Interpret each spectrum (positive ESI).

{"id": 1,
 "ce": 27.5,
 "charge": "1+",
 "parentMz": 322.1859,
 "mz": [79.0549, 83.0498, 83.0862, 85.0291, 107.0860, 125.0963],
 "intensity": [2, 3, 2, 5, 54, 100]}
Fragment formulas: 125.0963 C8H13O+, 107.0860 C8H11+, 85.0291 C4H5O2+. Composition C14H28NO7+; not identified further.

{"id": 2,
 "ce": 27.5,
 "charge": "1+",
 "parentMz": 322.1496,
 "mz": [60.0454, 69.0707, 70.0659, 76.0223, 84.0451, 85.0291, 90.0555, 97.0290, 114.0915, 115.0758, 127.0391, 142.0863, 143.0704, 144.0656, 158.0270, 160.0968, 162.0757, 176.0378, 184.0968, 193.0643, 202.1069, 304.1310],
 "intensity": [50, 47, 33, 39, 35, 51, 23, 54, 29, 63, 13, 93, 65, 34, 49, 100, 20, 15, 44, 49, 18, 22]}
Fragments: 160.0968 C7H14NO3+, 143.0704 C7H11O3+, 142.0863 C7H12NO2+, 115.0758 C6H11O2+. Likely formula C13H23NO8 ([M+H]+, ion C13H24NO8+).

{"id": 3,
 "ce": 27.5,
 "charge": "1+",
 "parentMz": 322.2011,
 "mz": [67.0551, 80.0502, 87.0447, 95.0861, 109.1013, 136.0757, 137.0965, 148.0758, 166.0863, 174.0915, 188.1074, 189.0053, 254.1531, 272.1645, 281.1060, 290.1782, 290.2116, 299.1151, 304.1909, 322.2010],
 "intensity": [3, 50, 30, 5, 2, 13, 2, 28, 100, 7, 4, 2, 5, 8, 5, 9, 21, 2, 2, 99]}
Assigned ions: 166.0863 C9H12NO2+, 80.0502 C5H6N+. Composition C18H28NO4+; not identified further.

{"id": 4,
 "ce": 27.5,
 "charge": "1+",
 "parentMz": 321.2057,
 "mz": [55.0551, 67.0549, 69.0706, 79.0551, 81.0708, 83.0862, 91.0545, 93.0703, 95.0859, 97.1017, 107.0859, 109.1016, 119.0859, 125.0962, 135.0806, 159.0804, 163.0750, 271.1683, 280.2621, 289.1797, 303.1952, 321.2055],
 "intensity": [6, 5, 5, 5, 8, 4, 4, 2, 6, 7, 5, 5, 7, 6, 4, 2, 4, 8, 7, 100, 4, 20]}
Fragment formulas: 289.1797 C18H25O3+, 81.0708 C6H9+. Likely formula C19H28O4 ([M+H]+, ion C19H29O4+).
Structure candidates for C19H28O4 [M+H]+, most likely first: CCC1=C(C=CC(=O)CCCCCCCC(=O)OC)CCC1=O (0.34) | something else (0.66)

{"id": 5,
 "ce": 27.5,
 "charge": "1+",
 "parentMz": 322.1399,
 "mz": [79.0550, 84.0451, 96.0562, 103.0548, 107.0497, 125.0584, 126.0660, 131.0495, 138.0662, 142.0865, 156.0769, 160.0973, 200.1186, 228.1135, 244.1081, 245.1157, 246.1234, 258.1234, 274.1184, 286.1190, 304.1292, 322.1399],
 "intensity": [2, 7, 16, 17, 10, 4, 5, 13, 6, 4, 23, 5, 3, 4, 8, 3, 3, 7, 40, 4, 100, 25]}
Fragment formulas: 304.1292 C15H18N3O4+, 274.1184 C14H16N3O3+. Level 4: C15H19N3O5 | [M+H]+.

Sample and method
Species named by the depositors: Astragalus membranaceus
Mass spectrometer: Q Exactive
Dataset: Reference metabolome of Astragalus membranaceus, several tissues, redundant spectra removed
